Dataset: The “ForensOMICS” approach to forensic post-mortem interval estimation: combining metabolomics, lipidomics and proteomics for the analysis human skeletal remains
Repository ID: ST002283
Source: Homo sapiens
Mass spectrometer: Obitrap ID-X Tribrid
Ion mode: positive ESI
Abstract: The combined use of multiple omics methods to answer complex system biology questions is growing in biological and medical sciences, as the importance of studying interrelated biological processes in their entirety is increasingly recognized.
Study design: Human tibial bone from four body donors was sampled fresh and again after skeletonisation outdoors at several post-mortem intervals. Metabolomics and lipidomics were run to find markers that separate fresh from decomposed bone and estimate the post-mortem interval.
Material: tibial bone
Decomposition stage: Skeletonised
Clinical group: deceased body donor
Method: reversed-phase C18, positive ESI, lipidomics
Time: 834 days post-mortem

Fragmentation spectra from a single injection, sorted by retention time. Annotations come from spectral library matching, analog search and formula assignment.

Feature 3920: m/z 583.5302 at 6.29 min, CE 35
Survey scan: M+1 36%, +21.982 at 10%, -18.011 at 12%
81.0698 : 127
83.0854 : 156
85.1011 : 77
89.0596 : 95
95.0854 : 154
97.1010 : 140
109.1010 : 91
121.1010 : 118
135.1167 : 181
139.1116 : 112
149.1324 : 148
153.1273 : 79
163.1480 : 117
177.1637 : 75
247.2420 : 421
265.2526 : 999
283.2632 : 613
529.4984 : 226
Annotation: Likely formula C36H70O5 ([M+H]+, ion C36H71O5+). Class: Fatty Acyls.
Annotated peaks: 529.4984: C36H65O2+; 283.2632: C18H35O2+; 265.2526: C18H33O+; 247.2420: C18H31+; 177.1637: C13H21+; 163.1480: C12H19+; 153.1273: C10H17O+; 149.1324: C11H17+; 139.1116: C9H15O+; 135.1167: C10H15+; 121.1010: C9H13+; 109.1010: C8H13+; 97.1010: C7H13+; 95.0854: C7H11+; 85.1011: C6H13+; 83.0854: C6H11+; 81.0698: C6H9+
Chance of each structure for C36H70O5 [M+H]+: 12-(12-hydroxyoctadecanoyloxy)octadecanoic acid, CCCCCCC(O)CCCCCCCCCCC(=O)OC(CCCCCC)CCCCCCCCCCC(=O)O (0.13); 12-(7-hydroxyoctadecanoyloxy)octadecanoic acid, CCCCCCCCCCCC(O)CCCCCC(=O)OC(CCCCCC)CCCCCCCCCCC(=O)O (0.06); not listed (0.81)

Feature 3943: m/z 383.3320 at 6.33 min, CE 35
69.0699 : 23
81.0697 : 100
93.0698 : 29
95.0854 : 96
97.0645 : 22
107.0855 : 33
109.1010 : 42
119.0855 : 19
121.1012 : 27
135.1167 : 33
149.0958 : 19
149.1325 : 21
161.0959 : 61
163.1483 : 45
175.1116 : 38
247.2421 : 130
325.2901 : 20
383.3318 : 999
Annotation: Level 3: C27H42O | [M+H]+ | Cholest-4,6-Dien-3-One or isomer | CC(C)CCCC(C)C1CCC2C3C=CC4=CC(=O)CCC4(C)C3CCC12C The spectrum does not separate it from CC(C)CCCC(C)C1CCC2C3=CC=C4CC(=O)CCC4(C)C3CCC21C. Compound class: Steroids and steroid derivatives.
Annotated peaks: 383.3318: C27H43O+ precursor; 247.2421: C18H31+; 175.1116: C12H15O+; 163.1483: C12H19+; 161.0959: C11H13O+; 149.1325: C11H17+; 149.0958: C10H13O+; 135.1167: C10H15+; 121.1012: C9H13+; 109.1010: C8H13+; 107.0855: C8H11+; 97.0645: C6H9O+; 95.0854: C7H11+; 81.0697: C6H9+

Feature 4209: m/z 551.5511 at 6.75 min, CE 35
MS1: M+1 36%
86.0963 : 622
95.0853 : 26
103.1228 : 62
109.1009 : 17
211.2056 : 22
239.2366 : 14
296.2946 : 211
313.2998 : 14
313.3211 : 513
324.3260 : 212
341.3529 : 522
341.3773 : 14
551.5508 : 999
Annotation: Likely formula C35H70N2O2 ([M+H]+, ion C35H71N2O2+). Class: Fatty Acyls.
Annotated peaks: 551.5508: C35H71N2O2+ precursor; 341.3529: C21H45N2O+; 324.3260: C21H42NO+; 313.3211: C19H41N2O+; 296.2946: C19H38NO+; 103.1228: C5H15N2+; 95.0853: C7H11+; 86.0963: C5H12N+
Chance of each structure for C35H70N2O2 [M+H]+: CCCCCCCCCCCCCCCC(=O)NCCCCCNC(=O)CCCCCCCCCCCCC (in silico) (0.18); not listed (0.82)

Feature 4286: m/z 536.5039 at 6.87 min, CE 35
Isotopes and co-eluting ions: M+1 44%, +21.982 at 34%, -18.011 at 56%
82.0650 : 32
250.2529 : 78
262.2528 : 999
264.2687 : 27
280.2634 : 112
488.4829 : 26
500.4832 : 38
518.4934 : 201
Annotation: Composition C34H66NO3+; not identified further. Class: Sphingolipids.
Annotated peaks: 518.4934: C34H64NO2+; 280.2634: C18H34NO+; 262.2528: C18H32N+; 250.2529: C17H32N+

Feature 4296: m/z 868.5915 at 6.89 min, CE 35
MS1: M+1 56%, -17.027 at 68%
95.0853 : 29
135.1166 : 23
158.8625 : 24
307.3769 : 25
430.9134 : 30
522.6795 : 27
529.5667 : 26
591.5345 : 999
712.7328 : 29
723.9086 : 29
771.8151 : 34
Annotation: Lipid: PI 35:1 (C44H83O13P, [M+NH4]+).
Annotated peaks: 591.5345: C38H71O4+
